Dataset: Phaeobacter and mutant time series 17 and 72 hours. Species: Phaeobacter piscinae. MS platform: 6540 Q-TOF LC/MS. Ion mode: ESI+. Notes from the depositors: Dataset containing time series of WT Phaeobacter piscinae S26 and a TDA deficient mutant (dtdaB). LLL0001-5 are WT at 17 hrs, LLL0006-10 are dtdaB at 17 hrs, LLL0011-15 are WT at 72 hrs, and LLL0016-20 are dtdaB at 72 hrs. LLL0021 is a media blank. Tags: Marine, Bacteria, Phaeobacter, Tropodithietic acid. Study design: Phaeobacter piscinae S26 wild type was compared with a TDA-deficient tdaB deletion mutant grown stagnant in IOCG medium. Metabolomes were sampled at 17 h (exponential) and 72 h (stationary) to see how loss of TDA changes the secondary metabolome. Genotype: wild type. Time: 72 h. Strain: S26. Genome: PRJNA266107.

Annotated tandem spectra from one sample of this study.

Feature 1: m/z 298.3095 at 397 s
productMz:43.0534; RelativeIntensity:100; label:C3H7+ / productMz:57.0695; RelativeIntensity:81; label:C4H9+ / productMz:46.0281; RelativeIntensity:80; label:CH4NO+ / productMz:41.0378; RelativeIntensity:18; label:C3H5+ / productMz:46.0641; RelativeIntensity:11; label:C2H8N+ / productMz:71.0845; RelativeIntensity:10; label:C5H11+
Assignment: Ion formula C19H40NO+; adduct and structure open. Confidence 1.00.

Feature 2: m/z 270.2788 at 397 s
productMz:46.0281; RelativeIntensity:100; label:CH4NO+ / productMz:55.0537; RelativeIntensity:46; label:C4H7+ / productMz:43.0532; RelativeIntensity:44; label:C3H7+ / productMz:41.0381; RelativeIntensity:33; label:C3H5+ / productMz:57.0695; RelativeIntensity:29; label:C4H9+ / productMz:69.0698; RelativeIntensity:12; label:C5H9+ / productMz:84.0797; RelativeIntensity:11; label:C5H10N+ (loss of C12H26O) / productMz:70.0644; RelativeIntensity:10; label:C4H8N+ / productMz:56.0492; RelativeIntensity:7; label:C3H6N+ / productMz:83.0842; RelativeIntensity:6
Assignment: C17H36NO+; most likely C17H35NO as [M+H]+. No structure assigned. Confidence 0.95.

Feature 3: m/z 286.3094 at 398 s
productMz:57.0693; RelativeIntensity:100; label:C4H9+ / productMz:71.0850; RelativeIntensity:47; label:C5H11+ / productMz:43.0531; RelativeIntensity:40; label:C3H7+ / productMz:85.1001; RelativeIntensity:22; label:C6H13+ / productMz:286.3097; RelativeIntensity:21; label:C18H40NO+ (precursor)
Assignment: Ion formula C18H40NO+; adduct and structure open. Confidence 1.00.

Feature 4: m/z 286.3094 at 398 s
productMz:43.0531; RelativeIntensity:100; label:C3H7+ / productMz:57.0693; RelativeIntensity:78; label:C4H9+ / productMz:41.0379; RelativeIntensity:27; label:C3H5+ / productMz:71.0842; RelativeIntensity:6
Assignment: Ion formula C18H40NO+; adduct and structure open. Confidence 0.93.

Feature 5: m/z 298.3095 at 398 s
productMz:43.0531; RelativeIntensity:100; label:C3H7+ / productMz:57.0692; RelativeIntensity:93; label:C4H9+ / productMz:46.0280; RelativeIntensity:57; label:CH4NO+ / productMz:41.0379; RelativeIntensity:20; label:C3H5+ / productMz:46.0639; RelativeIntensity:13 / productMz:71.0849; RelativeIntensity:10; label:C5H11+
Assignment: C19H40NO+; most likely C19H39NO as [M+H]+. No structure assigned. Confidence 0.98.
Candidates for C19H39NO [M+H]+, with the chance of each: N-octadecylformamide, CCCCCCCCCCCCCCCCCCNC=O, p=21%; something else, p=79%

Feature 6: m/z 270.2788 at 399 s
productMz:46.0279; RelativeIntensity:100; label:CH4NO+ / productMz:270.2791; RelativeIntensity:35; label:C17H36NO+ (precursor) / productMz:57.0693; RelativeIntensity:30; label:C4H9+ / productMz:70.0641; RelativeIntensity:24; label:C4H8N+ / productMz:55.0535; RelativeIntensity:22; label:C4H7+ / productMz:43.0530; RelativeIntensity:17 / productMz:69.0693; RelativeIntensity:17; label:C5H9+ / productMz:83.0842; RelativeIntensity:16 / productMz:84.0796; RelativeIntensity:16; label:C5H10N+ (loss of C12H26O) / productMz:71.0848; RelativeIntensity:15; label:C5H11+ (loss of C12H25NO) / productMz:85.1000; RelativeIntensity:8; label:C6H13+ (loss of C11H23NO) / productMz:97.1007; RelativeIntensity:6; label:C7H13+ (loss of C10H23NO) / productMz:56.0482; RelativeIntensity:5 / productMz:67.0535; RelativeIntensity:5; label:C5H7+
Assignment: C17H36NO+; most likely C17H35NO as [M+H]+. No structure assigned. Confidence 0.95.

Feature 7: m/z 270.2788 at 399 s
productMz:46.0280; RelativeIntensity:100; label:CH4NO+ / productMz:43.0531; RelativeIntensity:51; label:C3H7+ / productMz:55.0536; RelativeIntensity:44; label:C4H7+ / productMz:41.0381; RelativeIntensity:34; label:C3H5+ / productMz:57.0691; RelativeIntensity:20; label:C4H9+ / productMz:70.0641; RelativeIntensity:19; label:C4H8N+ / productMz:56.0482; RelativeIntensity:9 / productMz:84.0796; RelativeIntensity:9; label:C5H10N+ (loss of C12H26O) / productMz:44.0495; RelativeIntensity:6; label:C2H6N+ / productMz:83.0843; RelativeIntensity:5 / productMz:69.0694; RelativeIntensity:5; label:C5H9+ / productMz:60.0438; RelativeIntensity:4; label:C2H6NO+
Assignment: C17H36NO+; most likely C17H35NO as [M+H]+. No structure assigned. Confidence 0.95.

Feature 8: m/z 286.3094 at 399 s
productMz:43.0534; RelativeIntensity:100; label:C3H7+ / productMz:57.0695; RelativeIntensity:84; label:C4H9+ / productMz:41.0381; RelativeIntensity:24; label:C3H5+ / productMz:71.0853; RelativeIntensity:9; label:C5H11+
Assignment: Ion formula C18H40NO+; adduct and structure open. Confidence 0.93.

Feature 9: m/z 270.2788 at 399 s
productMz:46.0282; RelativeIntensity:100; label:CH4NO+ / productMz:57.0695; RelativeIntensity:31; label:C4H9+ / productMz:270.2784; RelativeIntensity:30; label:C17H36NO+ (precursor) / productMz:55.0537; RelativeIntensity:28; label:C4H7+ / productMz:69.0697; RelativeIntensity:19; label:C5H9+ / productMz:84.0798; RelativeIntensity:16; label:C5H10N+ (loss of C12H26O) / productMz:43.0532; RelativeIntensity:14; label:C3H7+ / productMz:71.0847; RelativeIntensity:13; label:C5H11+ (loss of C12H25NO) / productMz:70.0645; RelativeIntensity:12; label:C4H8N+ / productMz:83.0845; RelativeIntensity:11; label:C6H11+ (loss of C11H25NO) / productMz:97.1011; RelativeIntensity:9; label:C7H13+ (loss of C10H23NO) / productMz:98.0951; RelativeIntensity:7 / productMz:252.2669; RelativeIntensity:5; label:C17H34N+ (loss of H2O)
Assignment: C17H36NO+; most likely C17H35NO as [M+H]+. No structure assigned. Confidence 0.95.

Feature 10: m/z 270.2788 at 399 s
productMz:46.0282; RelativeIntensity:100; label:CH4NO+ / productMz:43.0533; RelativeIntensity:56; label:C3H7+ / productMz:55.0537; RelativeIntensity:56; label:C4H7+ / productMz:57.0696; RelativeIntensity:39; label:C4H9+ / productMz:41.0379; RelativeIntensity:18; label:C3H5+ / productMz:70.0642; RelativeIntensity:16; label:C4H8N+ / productMz:69.0694; RelativeIntensity:13; label:C5H9+ / productMz:84.0802; RelativeIntensity:10; label:C5H10N+ (loss of C12H26O) / productMz:56.0505; RelativeIntensity:4; label:C3H6N+ / productMz:67.0538; RelativeIntensity:4; label:C5H7+
Assignment: C17H36NO+; most likely C17H35NO as [M+H]+. No structure assigned. Confidence 0.95.

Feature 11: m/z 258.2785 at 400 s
productMz:57.0696; RelativeIntensity:100; label:C4H9+ / productMz:43.0533; RelativeIntensity:61; label:C3H7+ / productMz:71.0855; RelativeIntensity:50; label:C5H11+ (loss of C11H25NO) / productMz:85.1003; RelativeIntensity:30; label:C6H13+ (loss of C10H23NO) / productMz:258.2794; RelativeIntensity:11; label:C16H36NO+ (precursor) / productMz:55.0537; RelativeIntensity:5; label:C4H7+ / productMz:41.0379; RelativeIntensity:5; label:C3H5+
Assignment: Ion formula C16H36NO+; adduct and structure open. Confidence 0.99.

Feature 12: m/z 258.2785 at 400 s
productMz:43.0533; RelativeIntensity:100; label:C3H7+ / productMz:57.0695; RelativeIntensity:95; label:C4H9+ / productMz:41.0378; RelativeIntensity:36; label:C3H5+ / productMz:71.0847; RelativeIntensity:9; label:C5H11+ (loss of C11H25NO)
Assignment: Ion formula C16H36NO+; adduct and structure open. Confidence 0.96.

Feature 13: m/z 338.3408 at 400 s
productMz:338.3412; RelativeIntensity:100; label:C22H44NO+ (precursor) / productMz:86.0594; RelativeIntensity:40; label:C4H8NO+ / productMz:57.0694; RelativeIntensity:26; label:C4H9+ / productMz:71.0848; RelativeIntensity:10; label:C5H11+ / productMz:43.0533; RelativeIntensity:7; label:C3H7+ / productMz:85.1004; RelativeIntensity:3; label:C6H13+ / productMz:298.3105; RelativeIntensity:3; label:C19H40NO+ (loss of C3H4) / productMz:58.0644; RelativeIntensity:3; label:C3H8N+ / productMz:69.0569; RelativeIntensity:2 / productMz:44.0484; RelativeIntensity:2; label:C2H6N+
Assignment: Ion formula C22H44NO+; adduct and structure open. Confidence 0.99.

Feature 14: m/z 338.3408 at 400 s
productMz:43.0533; RelativeIntensity:100; label:C3H7+ / productMz:57.0695; RelativeIntensity:91; label:C4H9+ / productMz:86.0595; RelativeIntensity:44; label:C4H8NO+ / productMz:41.0379; RelativeIntensity:32; label:C3H5+ / productMz:69.0565; RelativeIntensity:23 / productMz:71.0850; RelativeIntensity:13; label:C5H11+ / productMz:43.0168; RelativeIntensity:12; label:C2H3O+ / productMz:44.0490; RelativeIntensity:10; label:C2H6N+ / productMz:68.0483; RelativeIntensity:7; label:C4H6N+ / productMz:55.0537; RelativeIntensity:6; label:C4H7+
Assignment: C22H44NO+; most likely C22H43NO as [M+H]+. No structure assigned. Confidence 0.75.

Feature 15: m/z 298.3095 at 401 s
productMz:298.3099; RelativeIntensity:100; label:C19H40NO+ (precursor) / productMz:258.2788; RelativeIntensity:15; label:C16H36NO+ (loss of C3H4) / productMz:71.0844; RelativeIntensity:2; label:C5H11+ / productMz:57.0694; RelativeIntensity:2; label:C4H9+ / productMz:85.1002; RelativeIntensity:1; label:C6H13+ / productMz:256.9307; RelativeIntensity:1 / productMz:61.0260; RelativeIntensity:1 / productMz:234.2279; RelativeIntensity:1 / productMz:46.0281; RelativeIntensity:1; label:CH4NO+
Assignment: C19H40NO+; most likely C19H39NO as [M+H]+. No structure assigned. Confidence 0.96.
Candidates for C19H39NO [M+H]+, with the chance of each: N-octadecylformamide, CCCCCCCCCCCCCCCCCCNC=O, p=36%; something else, p=64%

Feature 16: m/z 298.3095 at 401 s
productMz:57.0695; RelativeIntensity:100; label:C4H9+ / productMz:43.0533; RelativeIntensity:59; label:C3H7+ / productMz:46.0282; RelativeIntensity:48; label:CH4NO+ / productMz:41.0384; RelativeIntensity:16; label:C3H5+ / productMz:46.0645; RelativeIntensity:14; label:C2H8N+ / productMz:55.0537; RelativeIntensity:6; label:C4H7+ / productMz:74.0955; RelativeIntensity:5; label:C4H12N+ / productMz:71.0858; RelativeIntensity:4; label:C5H11+
Assignment: C19H40NO+; most likely C19H39NO as [M+H]+. No structure assigned. Confidence 0.98.
Candidates for C19H39NO [M+H]+, with the chance of each: N-octadecylformamide, CCCCCCCCCCCCCCCCCCNC=O, p=21%; something else, p=79%

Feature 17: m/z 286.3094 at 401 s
productMz:57.0693; RelativeIntensity:100; label:C4H9+ / productMz:71.0847; RelativeIntensity:48; label:C5H11+ / productMz:43.0532; RelativeIntensity:43; label:C3H7+ / productMz:85.1001; RelativeIntensity:27; label:C6H13+ / productMz:286.3094; RelativeIntensity:20; label:C18H40NO+ (precursor)
Assignment: Ion formula C18H40NO+; adduct and structure open. Confidence 1.00.

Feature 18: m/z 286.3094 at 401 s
productMz:43.0531; RelativeIntensity:100; label:C3H7+ / productMz:57.0693; RelativeIntensity:79; label:C4H9+ / productMz:41.0378; RelativeIntensity:22; label:C3H5+ / productMz:71.0848; RelativeIntensity:12; label:C5H11+ / productMz:55.0534; RelativeIntensity:5; label:C4H7+
Assignment: Ion formula C18H40NO+; adduct and structure open. Confidence 0.93.

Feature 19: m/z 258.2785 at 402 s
productMz:57.0693; RelativeIntensity:100; label:C4H9+ / productMz:43.0531; RelativeIntensity:56; label:C3H7+ / productMz:71.0851; RelativeIntensity:44; label:C5H11+ (loss of C11H25NO) / productMz:85.0999; RelativeIntensity:23 / productMz:258.2787; RelativeIntensity:6; label:C16H36NO+ (precursor) / productMz:69.0695; RelativeIntensity:4; label:C5H9+ (loss of C11H27NO)
Assignment: Ion formula C16H36NO+; adduct and structure open. Confidence 0.99.

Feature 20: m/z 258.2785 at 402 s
productMz:43.0531; RelativeIntensity:100; label:C3H7+ / productMz:57.0693; RelativeIntensity:62; label:C4H9+ / productMz:41.0377; RelativeIntensity:25; label:C3H5+ / productMz:71.0853; RelativeIntensity:11; label:C5H11+ (loss of C11H25NO) / productMz:55.0537; RelativeIntensity:4; label:C4H7+
Assignment: Ion formula C16H36NO+; adduct and structure open. Confidence 0.96.

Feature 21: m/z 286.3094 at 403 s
productMz:57.0695; RelativeIntensity:100; label:C4H9+ / productMz:71.0851; RelativeIntensity:42; label:C5H11+ / productMz:43.0532; RelativeIntensity:40; label:C3H7+ / productMz:85.1005; RelativeIntensity:27; label:C6H13+ / productMz:286.3097; RelativeIntensity:19; label:C18H40NO+ (precursor)
Assignment: Ion formula C18H40NO+; adduct and structure open. Confidence 1.00.

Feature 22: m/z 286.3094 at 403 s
productMz:43.0533; RelativeIntensity:100; label:C3H7+ / productMz:57.0695; RelativeIntensity:94; label:C4H9+ / productMz:41.0379; RelativeIntensity:25; label:C3H5+ / productMz:71.0852; RelativeIntensity:11; label:C5H11+
Assignment: Ion formula C18H40NO+; adduct and structure open. Confidence 0.93.

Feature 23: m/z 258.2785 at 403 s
productMz:258.2791; RelativeIntensity:100; label:C16H36NO+ (precursor) / productMz:57.0695; RelativeIntensity:14; label:C4H9+ / productMz:71.0848; RelativeIntensity:11; label:C5H11+ (loss of C11H25NO) / productMz:85.1002; RelativeIntensity:5; label:C6H13+ (loss of C10H23NO) / productMz:43.0530; RelativeIntensity:2 / productMz:97.1003; RelativeIntensity:1; label:C7H13+ (loss of C9H23NO) / productMz:240.2689; RelativeIntensity:1; label:C16H34N+ (loss of H2O)
Assignment: Ion formula C16H36NO+; adduct and structure open. Confidence 1.00.

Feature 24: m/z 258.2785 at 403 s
productMz:57.0694; RelativeIntensity:100; label:C4H9+ / productMz:43.0534; RelativeIntensity:48; label:C3H7+ / productMz:71.0848; RelativeIntensity:43; label:C5H11+ (loss of C11H25NO) / productMz:85.1003; RelativeIntensity:21; label:C6H13+ (loss of C10H23NO) / productMz:258.2796; RelativeIntensity:9; label:C16H36NO+ (precursor) / productMz:69.0697; RelativeIntensity:4; label:C5H9+ (loss of C11H27NO) / productMz:55.0537; RelativeIntensity:4; label:C4H7+
Assignment: Ion formula C16H36NO+; adduct and structure open. Confidence 0.99.

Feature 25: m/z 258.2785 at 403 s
productMz:43.0532; RelativeIntensity:100; label:C3H7+ / productMz:57.0695; RelativeIntensity:62; label:C4H9+ / productMz:41.0379; RelativeIntensity:24; label:C3H5+
Assignment: Ion formula C16H36NO+; adduct and structure open. Confidence 0.96.

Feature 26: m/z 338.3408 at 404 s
productMz:338.3413; RelativeIntensity:100; label:C22H44NO+ (precursor) / productMz:86.0594; RelativeIntensity:37; label:C4H8NO+ / productMz:57.0695; RelativeIntensity:19; label:C4H9+ / productMz:85.1009; RelativeIntensity:6; label:C6H13+ / productMz:71.0848; RelativeIntensity:6; label:C5H11+ / productMz:44.0490; RelativeIntensity:5; label:C2H6N+ / productMz:100.0755; RelativeIntensity:5; label:C5H10NO+ / productMz:95.0852; RelativeIntensity:5; label:C7H11+ / productMz:43.0538; RelativeIntensity:4; label:C3H7+ / productMz:109.0985; RelativeIntensity:3 / productMz:149.1317; RelativeIntensity:2; label:C11H17+ (loss of C11H27NO) / productMz:81.0690; RelativeIntensity:2; label:C6H9+ / productMz:83.0853; RelativeIntensity:2; label:C6H11+ / productMz:142.1214; RelativeIntensity:2; label:C8H16NO+ (loss of C14H28) / productMz:69.0696; RelativeIntensity:2; label:C5H9+ / productMz:261.9868; RelativeIntensity:2 / productMz:111.1141; RelativeIntensity:2 / productMz:114.0909; RelativeIntensity:2; label:C6H12NO+
Assignment: C22H44NO+; most likely C22H43NO as [M+H]+. No structure assigned. Confidence 0.92.

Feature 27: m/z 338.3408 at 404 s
productMz:57.0695; RelativeIntensity:100; label:C4H9+ / productMz:43.0533; RelativeIntensity:75; label:C3H7+ / productMz:41.0378; RelativeIntensity:46; label:C3H5+ / productMz:86.0594; RelativeIntensity:34; label:C4H8NO+ / productMz:71.0849; RelativeIntensity:29; label:C5H11+ / productMz:69.0696; RelativeIntensity:29; label:C5H9+ / productMz:69.0578; RelativeIntensity:26 / productMz:55.0540; RelativeIntensity:18; label:C4H7+ / productMz:44.0490; RelativeIntensity:15; label:C2H6N+ / productMz:97.1010; RelativeIntensity:12; label:C7H13+ / productMz:82.0661; RelativeIntensity:10; label:C5H8N+ / productMz:68.0498; RelativeIntensity:10; label:C4H6N+ / productMz:43.0169; RelativeIntensity:8; label:C2H3O+ / productMz:86.0944; RelativeIntensity:6 / productMz:55.0162; RelativeIntensity:6 / productMz:83.0851; RelativeIntensity:5; label:C6H11+
Assignment: C22H44NO+; most likely C22H43NO as [M+H]+. No structure assigned. Confidence 0.92.

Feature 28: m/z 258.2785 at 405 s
productMz:57.0693; RelativeIntensity:100; label:C4H9+ / productMz:43.0531; RelativeIntensity:45; label:C3H7+ / productMz:71.0851; RelativeIntensity:37; label:C5H11+ (loss of C11H25NO) / productMz:85.1001; RelativeIntensity:21; label:C6H13+ (loss of C10H23NO) / productMz:258.2779; RelativeIntensity:6; label:C16H36NO+ (precursor) / productMz:69.0695; RelativeIntensity:4; label:C5H9+ (loss of C11H27NO)
Assignment: Ion formula C16H36NO+; adduct and structure open. Confidence 0.99.

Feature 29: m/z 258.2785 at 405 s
productMz:57.0692; RelativeIntensity:100; label:C4H9+ / productMz:43.0530; RelativeIntensity:87; label:C3H7+ / productMz:41.0378; RelativeIntensity:27; label:C3H5+ / productMz:71.0853; RelativeIntensity:8; label:C5H11+ (loss of C11H25NO) / productMz:55.0534; RelativeIntensity:5; label:C4H7+
Assignment: Ion formula C16H36NO+; adduct and structure open. Confidence 0.96.
